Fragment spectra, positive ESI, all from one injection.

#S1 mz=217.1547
# 20-100%
84.0813 [C5H10N+ loss of C5H11NO3],161.1283 [C7H17N2O2+ loss of C3H4O]
# 0-20%
102.0917 [C5H12NO+ loss of C5H9NO2],217.1545 [C10H21N2O3+ (precursor)],114.0915 [C6H12NO+ loss of C4H9NO2],128.1070
Result: Ion C10H21N2O3+, likely [M+H]+ of C10H20N2O3; structure open. Likely class: Carboxylic acids and derivatives. Confidence 0.93. Eluted at 181 s.
Possible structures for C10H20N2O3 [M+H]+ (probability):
CCC(=O)N(O)CCCCCNC(C)=O (in silico): 15%
other: 85%

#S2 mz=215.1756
# 20-100%
145.1335 [C7H17N2O+ loss of C4H6O],86.0970 [C5H12N+ loss of C6H11NO2],128.1071 [C7H14NO+ loss of C4H9NO],215.1754 [C11H23N2O2+ (precursor)],156.1384 [C9H18NO+ loss of C2H5NO]
# 0-20%
173.1649 [C9H21N2O+ loss of C2H2O],197.1651 [C11H21N2O+ loss of H2O]
Result: Level 3: related to the [M+H]+ ion of a known compound, CCC(=O)NCCCCCNC(C)=O, with +CH2 (+14.0157 Da). That gives C11H22N2O2 ([M+H]+). Most simply one more CH2 (methylated form or homolog), position undetermined. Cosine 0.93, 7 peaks. Eluted at 183 s.

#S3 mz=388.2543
# 20-100%
89.0602 [C4H9O2+ from *CCOCCO],133.0861 [C6H13O3+ from *CCOCCOCCO],371.2276 [C16H35O9+ loss of NH3],177.1121 [C8H17O4+ from *CCOCCOCCOCCO]
# 0-20%
305.2207,87.0446 [C4H7O2+],221.1378,327.2018,283.1759,90.9771
Result: C16H34O9, seen as [M+NH4]+; assigned to Octaethylene glycol, OCCOCCOCCOCCOCCOCCOCCOCCO. Likely class: Organooxygen compounds. Confidence 0.91. Eluted at 186 s.
Possible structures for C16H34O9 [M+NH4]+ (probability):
Octaethylene glycol, OCCOCCOCCOCCOCCOCCOCCOCCO: 91%
other: 9%

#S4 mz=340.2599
# 20-100%
340.2594 [C18H34N3O3+ (precursor)],322.2489 [C18H32N3O2+ loss of H2O],100.1125 [C6H14N+],213.1957 [C12H25N2O+ loss of C6H9NO2]
# 0-20%
90.9771,196.1695 [C12H22NO+ loss of C6H12N2O2],114.0918 [C6H12NO+],305.2403,209.1648 [C12H21N2O+ loss of C6H13NO2],226.1911 [C12H24N3O+ loss of C6H10O2],223.1436 [C12H19N2O2+ loss of C6H15NO],305.2085,83.0862 [C6H11+],117.1385 [C6H17N2+],316.8823,170.0893
Result: Ion C18H34N3O3+, likely [M+H]+ of C18H33N3O3; structure open. Likely class: Lactams. Confidence 0.92. Eluted at 204 s.
Possible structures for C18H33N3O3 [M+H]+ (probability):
O=C1CCCCCNC(=O)CCCCC(=O)NCCCCCCN1 (in silico): 18%
O=C1CCCCCNC(=O)CCCCCNC(=O)CCCCCN1: 16%
other: 66%

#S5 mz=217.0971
# 20-100%
100.0397 [C4H6NO2+ loss of C8H7N],175.0866 [C10H11N2O+ loss of C2H2O],118.0654 [C8H8N+ loss of C4H5NO2],157.0760 [C10H9N2+ loss of C2H4O2],158.0599 [C10H8NO+ loss of C2H5NO],130.0652 [C9H8N+ loss of C3H5NO2]
# 0-20%
80.9484,217.0966 [C12H13N2O2+ (precursor)],84.0814,171.0916 [C11H11N2+ loss of CH2O2],199.0866 [C12H11N2O+ loss of H2O],161.1279,90.9772,150.9727
Result: The ion is C12H13N2O2+. Confidence 1.00. Eluted at 227 s.

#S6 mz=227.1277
# 20-100%
227.1274 [C12H19O4+ (precursor)],209.1172 [C12H17O3+ loss of H2O],90.9771
# 0-20%
153.0546 [C8H9O3+ loss of C4H10O],125.0598 [C7H9O2+ loss of C5H10O2],135.1168 [C10H15+ loss of C2H4O4],97.1016 [C7H13+ loss of C5H6O4],125.0962 [C8H13O+ loss of C4H6O3],111.0807 [C7H11O+ loss of C5H8O3],167.0702 [C9H11O3+ loss of C3H8O],107.0858 [C8H11+ loss of C4H8O4],163.1119 [C11H15O+ loss of CH2O2 + H2O],153.0910 [C9H13O2+ loss of C3H6O2],154.0623,83.0133 [C4H3O2+ loss of C8H16O2],158.9641,155.0702 [C8H11O3+ loss of C4H8O],97.0653 [C6H9O+ loss of C6H10O3],191.1066 [C12H15O2+ loss of 2 H2O],93.0704,181.1218,171.1017,121.1021,145.1015,135.0810,135.0447,86.0976
Result: Ion C12H19O4+, likely [M+H]+ of C12H18O4; structure open. Confidence 0.99. Eluted at 243 s.
Possible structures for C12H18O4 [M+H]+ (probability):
Cc1c(CCC(C)(C)O)oc(=O)c(C)c1O (in silico): 7%
Diapopyrone, Cc1c(O)cc(CCC(C)C(C)O)oc1=O: 5%
other: 88%

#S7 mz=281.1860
# 20-100%
176.1070 [C11H14NO+ loss of C4H11NO2],218.1175 [C13H16NO2+ loss of C2H9NO]
# 0-20%
159.0806,131.0860 [C10H11+ loss of C5H14N2O3],225.1595,82.9454
Result: Ion formula probably C15H25N2O3+. Confidence 0.77. Eluted at 244 s.

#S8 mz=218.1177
# 20-100%
176.1070 [C11H14NO+ loss of C2H2O],159.0804 [C11H11O+ loss of C2H5NO],131.0856 [C10H11+ loss of C3H5NO2]
# 0-20%
128.9508,153.9371,95.0131,146.9613,176.9715,218.1173 [C13H16NO2+ (precursor)],91.0547
Result: The ion is C13H16NO2+. Confidence 0.99. Eluted at 245 s.

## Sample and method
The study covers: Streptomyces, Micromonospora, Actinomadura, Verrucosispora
Mass spectrometer: Q Exactive
Time: 7 days
Medium: medium A1
Method: Q Exactive, C18, positive mode
Extract: ethyl acetate
Material: bacterial culture crude extract
Strain: PTE-072
Data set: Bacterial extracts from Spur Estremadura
